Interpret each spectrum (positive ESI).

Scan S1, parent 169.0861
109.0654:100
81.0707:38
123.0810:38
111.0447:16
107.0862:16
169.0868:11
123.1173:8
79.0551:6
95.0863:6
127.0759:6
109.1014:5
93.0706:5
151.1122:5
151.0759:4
Level 3: related to the [M+H]+ ion of 4-hydroxy-3-methylbenzoic acid, Cc1cc(C(=O)O)ccc1O, with +CH4 (+16.0313 Da). Formula C9H12O3, [M+H]+. Treat the relationship as a lead only. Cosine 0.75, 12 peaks. It comes off at 579 s.
Fragment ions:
- 79.0551: C6H7+ (C3H6O3 lost)
- 81.0707: C6H9+ (C3H4O3 lost)
- 93.0706: C7H9+ (C2H4O3 lost)
- 95.0863: C7H11+ (C2H2O3 lost)
- 107.0862: C8H11+ (CH2O3 lost)
- 109.0654: C7H9O+ (C2H4O2 lost)
- 111.0447: C6H7O2+ (C3H6O lost)
- 123.0810: C8H11O+ (CH2O2 lost)
- 127.0759: C7H11O2+ (C2H2O lost)
- 151.0759: C9H11O2+ (H2O lost)
- 169.0868: precursor

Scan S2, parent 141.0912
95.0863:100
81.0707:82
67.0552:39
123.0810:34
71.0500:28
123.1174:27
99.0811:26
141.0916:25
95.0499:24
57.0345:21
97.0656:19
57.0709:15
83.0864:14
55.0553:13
Ion C8H13O2+, likely [M+H]+ of C8H12O2; structure open. It comes off at 579 s.
Fragment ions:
- 55.0553: C4H7+ (C4H6O2 lost)
- 57.0345: C3H5O+ (C5H8O lost)
- 57.0709: C4H9+ (C4H4O2 lost)
- 67.0552: C5H7+ (C3H6O2 lost)
- 71.0500: C4H7O+ (C4H6O lost)
- 81.0707: C6H9+ (C2H4O2 lost)
- 83.0864: C6H11+ (C2H2O2 lost)
- 95.0499: C6H7O+ (C2H6O lost)
- 95.0863: C7H11+ (CH2O2 lost)
- 97.0656: C6H9O+ (C2H4O lost)
- 99.0811: C6H11O+ (C2H2O lost)
- 123.0810: C8H11O+ (H2O lost)
- 141.0916: precursor

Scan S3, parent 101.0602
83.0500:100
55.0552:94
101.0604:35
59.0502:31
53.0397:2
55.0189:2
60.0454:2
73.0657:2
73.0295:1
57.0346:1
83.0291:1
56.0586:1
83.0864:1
Ion C5H9O2+, likely [M+H]+ of C5H8O2; structure open. Class: Lactones. It comes off at 580 s.
Fragment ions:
- 55.0552: C4H7+ (CH2O2 lost)
- 59.0502: C3H7O+ (C2H2O lost)
- 83.0500: C5H7O+ (H2O lost)
- 101.0604: precursor
Chance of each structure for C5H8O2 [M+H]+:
- 5-valerolactone, O=C1CCCCO1 (0.24)
- pent-2-enoic acid, CCC=CC(=O)O (0.09)
- 4-ethyloxetan-2-one, CCC1CC(=O)O1 (0.05)
- something else (0.62)

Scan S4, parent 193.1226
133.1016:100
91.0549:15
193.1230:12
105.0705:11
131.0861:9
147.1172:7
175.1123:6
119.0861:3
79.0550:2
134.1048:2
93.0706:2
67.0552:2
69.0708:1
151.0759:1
Composition C12H17O2+; not identified further. It comes off at 580 s.
Fragment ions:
- 91.0549: C7H7+
- 105.0705: C8H9+ (C4H8O2 lost)
- 131.0861: C10H11+ (C2H6O2 lost)
- 133.1016: C10H13+ (C2H4O2 lost)
- 147.1172: C11H15+ (CH2O2 lost)
- 175.1123: C12H15O+ (H2O lost)
- 193.1230: precursor
Chance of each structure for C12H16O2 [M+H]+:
- CC(=O)OC1CC2CC1C1CC=CC21 (0.21)
- C=C(C)C1C=CC2(C)OC(=O)CC2C1 (0.06)
- something else (0.73)

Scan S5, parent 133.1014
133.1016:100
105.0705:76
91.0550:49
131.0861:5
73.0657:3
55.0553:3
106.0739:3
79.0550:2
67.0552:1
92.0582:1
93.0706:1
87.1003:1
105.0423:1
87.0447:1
Composition C10H13+; not identified further. It comes off at 581 s.
Fragment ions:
- 91.0550: C7H7+ (C3H6 lost)
- 105.0705: C8H9+ (C2H4 lost)
- 133.1016: precursor

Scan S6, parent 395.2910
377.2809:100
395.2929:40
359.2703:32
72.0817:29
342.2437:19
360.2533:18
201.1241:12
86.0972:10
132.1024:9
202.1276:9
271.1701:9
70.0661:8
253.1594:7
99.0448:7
Ion C22H39N2O4+, likely [M+H]+ of C22H38N2O4; structure open. It comes off at 584 s.
Fragment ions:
- 70.0661: C4H8N+
- 72.0817: C4H10N+
- 86.0972: C5H12N+
- 99.0448: C5H7O2+
- 132.1024: C6H14NO2+
- 201.1241: C9H17N2O3+
- 342.2437: C22H32NO2+ (2 H2O + NH3 lost)
- 359.2703: C22H35N2O2+ (2 H2O lost)
- 360.2533: C22H34NO3+ (H2O + NH3 lost)
- 377.2809: C22H37N2O3+ (H2O lost)
- 395.2929: precursor

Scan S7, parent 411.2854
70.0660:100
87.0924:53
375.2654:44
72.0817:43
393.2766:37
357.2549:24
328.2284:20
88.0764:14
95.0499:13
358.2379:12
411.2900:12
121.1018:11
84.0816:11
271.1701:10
Ion C22H39N2O5+, likely [M+H]+ of C22H38N2O5; structure open. It comes off at 587 s.
Fragment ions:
- 70.0660: C4H8N+
- 72.0817: C4H10N+
- 84.0816: C5H10N+
- 87.0924: C4H11N2+
- 88.0764: C4H10NO+
- 95.0499: C6H7O+
- 121.1018: C9H13+
- 328.2284: C21H30NO2+ (CH9NO3 lost)
- 357.2549: C22H33N2O2+ (3 H2O lost)
- 358.2379: C22H32NO3+ (2 H2O + NH3 lost)
- 375.2654: C22H35N2O3+ (2 H2O lost)
- 393.2766: C22H37N2O4+ (H2O lost)
- 411.2900: precursor

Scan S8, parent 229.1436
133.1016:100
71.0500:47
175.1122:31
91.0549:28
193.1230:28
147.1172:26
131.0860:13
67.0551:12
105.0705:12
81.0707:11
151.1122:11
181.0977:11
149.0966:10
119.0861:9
Ion C12H21O4+, likely [M+H]+ of C12H20O4; structure open. It comes off at 588 s.
Fragment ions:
- 67.0551: C5H7+
- 71.0500: C4H7O+
- 81.0707: C6H9+
- 91.0549: C7H7+
- 105.0705: C8H9+
- 119.0861: C9H11+
- 131.0860: C10H11+ (C2H10O4 lost)
- 133.1016: C10H13+ (C2H8O4 lost)
- 147.1172: C11H15+ (CH6O4 lost)
- 149.0966: C10H13O+ (C2H8O3 lost)
- 151.1122: C10H15O+ (C2H6O3 lost)
- 175.1122: C12H15O+ (3 H2O lost)
- 193.1230: C12H17O2+ (2 H2O lost)

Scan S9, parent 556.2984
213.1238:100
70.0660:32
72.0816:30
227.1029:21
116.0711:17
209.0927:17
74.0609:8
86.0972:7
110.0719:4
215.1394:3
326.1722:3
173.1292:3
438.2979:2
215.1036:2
Composition C25H42N5O9+; not identified further. Class: Polypeptides. It comes off at 591 s.
Fragment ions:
- 70.0660: C4H8N+
- 72.0816: C4H10N+
- 74.0609: C3H8NO+
- 86.0972: C5H12N+
- 116.0711: C5H10NO2+
- 209.0927: C10H13N2O3+
- 213.1238: C10H17N2O3+
- 227.1029: C10H15N2O4+

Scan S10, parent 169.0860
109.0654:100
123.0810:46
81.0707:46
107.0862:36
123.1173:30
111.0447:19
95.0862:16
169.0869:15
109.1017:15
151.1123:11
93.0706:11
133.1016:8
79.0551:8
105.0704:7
Composition C9H13O3+; not identified further. May be an in-source fragment. It comes off at 595 s.
Fragment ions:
- 79.0551: C6H7+ (C3H6O3 lost)
- 81.0707: C6H9+ (C3H4O3 lost)
- 93.0706: C7H9+ (C2H4O3 lost)
- 95.0862: C7H11+ (C2H2O3 lost)
- 105.0704: C8H9+ (CH2O2 + H2O lost)
- 107.0862: C8H11+ (CH2O3 lost)
- 109.0654: C7H9O+ (C2H4O2 lost)
- 111.0447: C6H7O2+ (C3H6O lost)
- 123.0810: C8H11O+ (CH2O2 lost)
- 169.0869: precursor

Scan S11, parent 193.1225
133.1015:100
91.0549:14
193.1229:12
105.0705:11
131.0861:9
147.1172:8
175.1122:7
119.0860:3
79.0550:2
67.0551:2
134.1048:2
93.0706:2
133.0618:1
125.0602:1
Composition C12H17O2+; not identified further. May be an in-source fragment. It comes off at 596 s.
Fragment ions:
- 91.0549: C7H7+
- 105.0705: C8H9+ (C4H8O2 lost)
- 131.0861: C10H11+ (C2H6O2 lost)
- 133.1015: C10H13+ (C2H4O2 lost)
- 147.1172: C11H15+ (CH2O2 lost)
- 175.1122: C12H15O+ (H2O lost)
- 193.1229: precursor

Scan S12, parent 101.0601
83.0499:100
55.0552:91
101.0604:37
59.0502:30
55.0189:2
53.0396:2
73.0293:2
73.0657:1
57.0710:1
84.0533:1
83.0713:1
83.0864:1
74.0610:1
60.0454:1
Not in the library, but it fragments like a known compound (Cc1cc(O)c(C)o1) offset by -12.0000 = -C. Likely C5H8O2, observed as [M+H]+. The scaffold is a hypothesis. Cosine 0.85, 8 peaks. It comes off at 596 s.
Fragment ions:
- 53.0396: C4H5+ (CH4O2 lost)
- 55.0189: C3H3O+ (C2H6O lost)
- 55.0552: C4H7+ (CH2O2 lost)
- 57.0710: C4H9+ (CO2 lost)
- 59.0502: C3H7O+ (C2H2O lost)
- 73.0293: C3H5O2+ (C2H4 lost)
- 73.0657: C4H9O+ (CO lost)
- 83.0499: C5H7O+ (H2O lost)
- 101.0604: precursor

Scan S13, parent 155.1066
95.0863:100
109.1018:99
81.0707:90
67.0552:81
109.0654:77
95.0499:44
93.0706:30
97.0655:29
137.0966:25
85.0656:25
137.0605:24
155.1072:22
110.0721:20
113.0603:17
Composition C9H15O2+; not identified further. It comes off at 596 s.
Fragment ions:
- 67.0552: C5H7+ (C4H8O2 lost)
- 81.0707: C6H9+ (C3H6O2 lost)
- 85.0656: C5H9O+ (C4H6O lost)
- 93.0706: C7H9+ (C2H6O2 lost)
- 95.0499: C6H7O+ (C3H8O lost)
- 95.0863: C7H11+ (C2H4O2 lost)
- 97.0655: C6H9O+ (C3H6O lost)
- 109.0654: C7H9O+ (C2H6O lost)
- 109.1018: C8H13+ (CH2O2 lost)
- 113.0603: C6H9O2+ (C3H6 lost)
- 137.0966: C9H13O+ (H2O lost)
- 155.1072: precursor

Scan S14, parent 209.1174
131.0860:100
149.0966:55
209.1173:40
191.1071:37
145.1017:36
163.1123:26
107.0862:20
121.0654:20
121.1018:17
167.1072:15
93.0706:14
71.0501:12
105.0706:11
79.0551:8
Composition C12H17O3+; not identified further. It comes off at 600 s.
Fragment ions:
- 71.0501: C4H7O+
- 79.0551: C6H7+
- 93.0706: C7H9+
- 105.0706: C8H9+
- 107.0862: C8H11+
- 121.0654: C8H9O+ (C4H8O2 lost)
- 121.1018: C9H13+ (C3H4O3 lost)
- 131.0860: C10H11+ (C2H6O3 lost)
- 145.1017: C11H13+ (CH2O2 + H2O lost)
- 149.0966: C10H13O+ (C2H4O2 lost)
- 163.1123: C11H15O+ (CH2O2 lost)
- 167.1072: C10H15O2+ (C2H2O lost)
- 191.1071: C12H15O2+ (H2O lost)
- 209.1173: precursor

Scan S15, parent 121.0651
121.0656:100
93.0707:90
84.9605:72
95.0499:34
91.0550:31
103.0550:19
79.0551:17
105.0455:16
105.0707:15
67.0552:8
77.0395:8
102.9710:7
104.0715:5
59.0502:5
Composition C8H9O+; not identified further. May be an in-source fragment. It comes off at 602 s.
Fragment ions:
- 67.0552: C5H7+ (C3H2O lost)
- 77.0395: C6H5+ (C2H4O lost)
- 79.0551: C6H7+ (C2H2O lost)
- 91.0550: C7H7+ (CH2O lost)
- 93.0707: C7H9+ (CO lost)
- 95.0499: C6H7O+ (C2H2 lost)
- 103.0550: C8H7+ (H2O lost)
- 121.0656: precursor

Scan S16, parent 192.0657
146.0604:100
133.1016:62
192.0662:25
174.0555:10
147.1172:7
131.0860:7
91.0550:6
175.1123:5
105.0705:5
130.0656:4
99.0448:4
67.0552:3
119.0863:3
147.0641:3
Ion C10H10NO3+, likely [M+H]+ of C10H9NO3; structure open. It comes off at 603 s.
Fragment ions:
- 91.0550: C7H7+
- 105.0705: C8H9+ (C2HNO3 lost)
- 130.0656: C9H8N+ (CH2O3 lost)
- 146.0604: C9H8NO+ (CH2O2 lost)
- 174.0555: C10H8NO2+ (H2O lost)
- 192.0662: precursor
Chance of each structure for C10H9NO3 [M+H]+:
- 5-hydroxyindole-3-acetic acid, O=C(O)Cc1c[nH]c2ccc(O)cc12 (0.43)
- (2-oxo-2,3-dihydro-1H-indol-3-yl)acetic acid, O=C(O)CC1C(O)=Nc2ccccc21 (0.12)
- something else (0.45)

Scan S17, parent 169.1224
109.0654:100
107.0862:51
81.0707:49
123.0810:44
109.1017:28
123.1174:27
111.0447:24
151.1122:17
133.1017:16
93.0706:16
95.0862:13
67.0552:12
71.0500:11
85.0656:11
Composition C10H17O2+; not identified further. It comes off at 603 s.
Fragment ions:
- 67.0552: C5H7+
- 71.0500: C4H7O+ (C6H10O lost)
- 81.0707: C6H9+ (C4H8O2 lost)
- 85.0656: C5H9O+ (C5H8O lost)
- 93.0706: C7H9+ (C3H8O2 lost)
- 95.0862: C7H11+ (C3H6O2 lost)
- 107.0862: C8H11+ (C2H6O2 lost)
- 109.0654: C7H9O+ (C3H8O lost)
- 109.1017: C8H13+ (C2H4O2 lost)
- 111.0447: C6H7O2+ (C4H10 lost)
- 123.0810: C8H11O+ (C2H6O lost)
- 123.1174: C9H15+ (CH2O2 lost)
- 133.1017: C10H13+ (2 H2O lost)
- 151.1122: C10H15O+ (H2O lost)

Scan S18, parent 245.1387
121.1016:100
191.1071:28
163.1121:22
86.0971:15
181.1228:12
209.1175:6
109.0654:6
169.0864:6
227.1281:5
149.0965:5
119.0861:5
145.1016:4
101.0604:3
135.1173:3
Ion C12H21O5+; neutral C12H20O5, RDBE 3; structure open. It comes off at 604 s.
Fragment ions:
- 109.0654: C7H9O+
- 119.0861: C9H11+
- 121.1016: C9H13+
- 149.0965: C10H13O+ (C2H8O4 lost)
- 163.1121: C11H15O+ (CH6O4 lost)
- 169.0864: C9H13O3+ (C3H8O2 lost)
- 181.1228: C11H17O2+ (CH2O2 + H2O lost)
- 191.1071: C12H15O2+ (3 H2O lost)
- 209.1175: C12H17O3+ (2 H2O lost)
- 227.1281: C12H19O4+ (H2O lost)

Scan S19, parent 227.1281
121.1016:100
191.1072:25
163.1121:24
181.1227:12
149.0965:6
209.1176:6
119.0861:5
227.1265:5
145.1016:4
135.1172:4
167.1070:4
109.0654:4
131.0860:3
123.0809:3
Level 3: related to the [M+H]+ ion of 2-Methyl-3-methoxy-4-phenylbutyric acid, COC(Cc1ccccc1)C(C)C(=O)O, with +H2O (+18.0106 Da). That gives C12H19O4+. Suggests water added: a hydrated form, or a less dehydrated ion of the same compound. Treat the relationship as a lead only. It comes off at 604 s.
Fragment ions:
- 109.0654: C7H9O+
- 119.0861: C9H11+
- 121.1016: C9H13+
- 123.0809: C8H11O+
- 131.0860: C10H11+ (C2H8O4 lost)
- 135.1172: C10H15+ (C2H4O4 lost)
- 145.1016: C11H13+ (CH6O4 lost)
- 149.0965: C10H13O+ (C2H6O3 lost)
- 163.1121: C11H15O+ (CH2O2 + H2O lost)
- 167.1070: C10H15O2+ (C2H4O2 lost)
- 181.1227: C11H17O2+ (CH2O2 lost)
- 191.1072: C12H15O2+ (2 H2O lost)
- 209.1176: C12H17O3+ (H2O lost)
- 227.1265: precursor

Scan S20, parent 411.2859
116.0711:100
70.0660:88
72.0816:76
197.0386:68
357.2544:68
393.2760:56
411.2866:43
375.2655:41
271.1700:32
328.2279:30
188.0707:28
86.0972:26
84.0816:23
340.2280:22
Ion formula probably C22H39N2O5+. It comes off at 606 s.
Fragment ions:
- 70.0660: C4H8N+
- 72.0816: C4H10N+
- 84.0816: C5H10N+
- 86.0972: C5H12N+
- 116.0711: C5H10NO2+
- 188.0707: C11H10NO2+
- 328.2279: C21H30NO2+ (CH9NO3 lost)
- 340.2280: C22H30NO2+ (H9NO3 lost)
- 357.2544: C22H33N2O2+ (3 H2O lost)
- 375.2655: C22H35N2O3+ (2 H2O lost)
- 393.2760: C22H37N2O4+ (H2O lost)
- 411.2866: precursor

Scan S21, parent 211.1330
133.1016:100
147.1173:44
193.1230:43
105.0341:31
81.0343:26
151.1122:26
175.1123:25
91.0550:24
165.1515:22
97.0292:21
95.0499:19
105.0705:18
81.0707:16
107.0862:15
C12H18O3, [M+H]+: Jasmonic acid or an isomer (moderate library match). CCC=CCC1C(=O)CCC1CC(=O)O. Compound class: Lipids and lipid-like molecules / Fatty Acyls. It comes off at 607 s.
Fragment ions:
- 81.0707: C6H9+
- 91.0550: C7H7+
- 95.0499: C6H7O+
- 105.0705: C8H9+
- 107.0862: C8H11+
- 133.1016: C10H13+ (C2H6O3 lost)
- 147.1173: C11H15+ (CH2O2 + H2O lost)
- 151.1122: C10H15O+ (C2H4O2 lost)
- 175.1123: C12H15O+ (2 H2O lost)
- 193.1230: C12H17O2+ (H2O lost)

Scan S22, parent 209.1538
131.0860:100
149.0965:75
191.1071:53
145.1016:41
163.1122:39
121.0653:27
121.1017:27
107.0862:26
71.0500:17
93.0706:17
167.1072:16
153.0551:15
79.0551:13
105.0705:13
Composition C13H21O2+; not identified further. It comes off at 607 s.
Fragment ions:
- 71.0500: C4H7O+
- 79.0551: C6H7+
- 93.0706: C7H9+
- 105.0705: C8H9+
- 107.0862: C8H11+
- 121.0653: C8H9O+ (C5H12O lost)
- 121.1017: C9H13+ (C4H8O2 lost)
- 131.0860: C10H11+ (C3H10O2 lost)
- 145.1016: C11H13+ (C2H8O2 lost)
- 149.0965: C10H13O+ (C3H8O lost)
- 163.1122: C11H15O+ (C2H6O lost)
- 167.1072: C10H15O2+ (C3H6 lost)

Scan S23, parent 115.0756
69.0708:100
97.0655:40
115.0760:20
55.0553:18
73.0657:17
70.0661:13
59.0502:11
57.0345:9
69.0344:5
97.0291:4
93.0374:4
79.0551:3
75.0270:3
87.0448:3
Ion C6H11O2+; neutral C6H10O2, RDBE 2; structure open. It comes off at 611 s.
Fragment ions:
- 55.0553: C4H7+ (C2H4O2 lost)
- 57.0345: C3H5O+ (C3H6O lost)
- 59.0502: C3H7O+ (C3H4O lost)
- 69.0344: C4H5O+ (C2H6O lost)
- 69.0708: C5H9+ (CH2O2 lost)
- 73.0657: C4H9O+ (C2H2O lost)
- 97.0655: C6H9O+ (H2O lost)
- 115.0760: precursor

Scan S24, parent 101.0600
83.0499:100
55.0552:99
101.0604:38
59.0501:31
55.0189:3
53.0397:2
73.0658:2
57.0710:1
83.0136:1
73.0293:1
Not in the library, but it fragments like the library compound (Cc1cc(O)c(C)o1) offset by -12.0000 = -C. So [M+H]+ of C5H8O2. The formula is firmer than the structure. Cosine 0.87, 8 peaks. It comes off at 612 s.
Fragment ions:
- 53.0397: C4H5+ (CH4O2 lost)
- 55.0189: C3H3O+ (C2H6O lost)
- 55.0552: C4H7+ (CH2O2 lost)
- 57.0710: C4H9+ (CO2 lost)
- 59.0501: C3H7O+ (C2H2O lost)
- 73.0293: C3H5O2+ (C2H4 lost)
- 73.0658: C4H9O+ (CO lost)
- 83.0499: C5H7O+ (H2O lost)
- 101.0604: precursor

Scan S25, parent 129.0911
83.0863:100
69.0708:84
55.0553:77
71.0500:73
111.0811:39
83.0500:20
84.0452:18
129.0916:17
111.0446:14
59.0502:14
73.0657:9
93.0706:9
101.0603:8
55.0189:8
Ion C7H13O2+, likely [M+H]+ of C7H12O2; structure open. It comes off at 613 s.
Fragment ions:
- 55.0189: C3H3O+ (C4H10O lost)
- 55.0553: C4H7+ (C3H6O2 lost)
- 59.0502: C3H7O+ (C4H6O lost)
- 69.0708: C5H9+ (C2H4O2 lost)
- 71.0500: C4H7O+ (C3H6O lost)
- 73.0657: C4H9O+ (C3H4O lost)
- 83.0500: C5H7O+ (C2H6O lost)
- 83.0863: C6H11+ (CH2O2 lost)
- 93.0706: C7H9+ (2 H2O lost)
- 101.0603: C5H9O2+ (C2H4 lost)
- 111.0811: C7H11O+ (H2O lost)
- 129.0916: precursor

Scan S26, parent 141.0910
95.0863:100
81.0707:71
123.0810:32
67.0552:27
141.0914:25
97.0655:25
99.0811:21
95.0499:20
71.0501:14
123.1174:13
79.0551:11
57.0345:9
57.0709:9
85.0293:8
Ion C8H13O2+, likely [M+H]+ of C8H12O2; structure open. It comes off at 614 s.
Fragment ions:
- 57.0345: C3H5O+ (C5H8O lost)
- 57.0709: C4H9+ (C4H4O2 lost)
- 67.0552: C5H7+ (C3H6O2 lost)
- 71.0501: C4H7O+ (C4H6O lost)
- 79.0551: C6H7+ (C2H6O2 lost)
- 81.0707: C6H9+ (C2H4O2 lost)
- 85.0293: C4H5O2+ (C4H8 lost)
- 95.0499: C6H7O+ (C2H6O lost)
- 95.0863: C7H11+ (CH2O2 lost)
- 97.0655: C6H9O+ (C2H4O lost)
- 99.0811: C6H11O+ (C2H2O lost)
- 123.0810: C8H11O+ (H2O lost)
- 141.0914: precursor

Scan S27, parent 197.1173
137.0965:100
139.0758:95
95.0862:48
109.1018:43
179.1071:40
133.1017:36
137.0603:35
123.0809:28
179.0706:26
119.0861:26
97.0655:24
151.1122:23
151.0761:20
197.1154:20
Composition C11H17O3+; not identified further. It comes off at 614 s.
Fragment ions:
- 95.0862: C7H11+
- 97.0655: C6H9O+
- 109.1018: C8H13+ (C3H4O3 lost)
- 119.0861: C9H11+ (C2H6O3 lost)
- 123.0809: C8H11O+ (C3H6O2 lost)
- 133.1017: C10H13+ (CH2O2 + H2O lost)
- 137.0603: C8H9O2+ (C3H8O lost)
- 137.0965: C9H13O+ (C2H4O2 lost)
- 139.0758: C8H11O2+ (C3H6O lost)
- 151.0761: C9H11O2+ (C2H6O lost)
- 151.1122: C10H15O+ (CH2O2 lost)
- 179.1071: C11H15O2+ (H2O lost)

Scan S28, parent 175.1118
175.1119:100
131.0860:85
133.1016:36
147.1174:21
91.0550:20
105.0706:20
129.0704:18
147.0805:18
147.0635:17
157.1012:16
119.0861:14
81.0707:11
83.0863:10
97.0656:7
Composition C12H15O+; not identified further. It comes off at 618 s.
Fragment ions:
- 81.0707: C6H9+ (C6H6O lost)
- 83.0863: C6H11+ (C6H4O lost)
- 91.0550: C7H7+ (C5H8O lost)
- 97.0656: C6H9O+ (C6H6 lost)
- 105.0706: C8H9+ (C4H6O lost)
- 119.0861: C9H11+ (C3H4O lost)
- 129.0704: C10H9+ (C2H6O lost)
- 131.0860: C10H11+ (C2H4O lost)
- 133.1016: C10H13+ (C2H2O lost)
- 147.0805: C10H11O+ (C2H4 lost)
- 147.1174: C11H15+ (CO lost)
- 157.1012: C12H13+ (H2O lost)
- 175.1119: precursor

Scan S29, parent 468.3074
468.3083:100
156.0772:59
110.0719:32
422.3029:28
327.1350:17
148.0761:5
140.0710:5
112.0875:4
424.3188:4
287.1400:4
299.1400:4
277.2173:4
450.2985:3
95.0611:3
Ion C24H42N3O6+, likely [M+H]+ of C24H41N3O6; structure open. It comes off at 619 s.
Fragment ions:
- 95.0611: C5H7N2+
- 110.0719: C5H8N3+
- 112.0875: C5H10N3+
- 140.0710: C7H10NO2+
- 148.0761: C9H10NO+
- 156.0772: C6H10N3O2+
- 277.2173: C18H29O2+
- 422.3029: C23H40N3O4+ (CH2O2 lost)
- 424.3188: C23H42N3O4+ (CO2 lost)
- 450.2985: C24H40N3O5+ (H2O lost)
- 468.3083: precursor

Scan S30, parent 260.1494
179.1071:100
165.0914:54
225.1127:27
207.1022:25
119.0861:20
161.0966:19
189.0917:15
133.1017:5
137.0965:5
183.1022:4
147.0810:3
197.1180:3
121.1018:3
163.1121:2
Composition C12H22NO5+; not identified further. It comes off at 622 s.
Fragment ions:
- 119.0861: C9H11+
- 133.1017: C10H13+
- 137.0965: C9H13O+
- 161.0966: C11H13O+ (CH9NO4 lost)
- 165.0914: C10H13O2+ (C2H9NO3 lost)
- 179.1071: C11H15O2+ (CH7NO3 lost)
- 183.1022: C10H15O3+ (C2H7NO2 lost)
- 189.0917: C12H13O2+ (H9NO3 lost)
- 207.1022: C12H15O3+ (2 H2O + NH3 lost)
- 225.1127: C12H17O4+ (H2O + NH3 lost)

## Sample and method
Source: Mus musculus
Mass spectrometer: Q-Exactive
Study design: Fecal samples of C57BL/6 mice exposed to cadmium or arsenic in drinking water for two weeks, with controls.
Time: 2 weeks exposure
Material: feces
Strain: C57BL/6
Method: nanoLC Q-Exactive positive DDA
Medium: drinking water
Dataset: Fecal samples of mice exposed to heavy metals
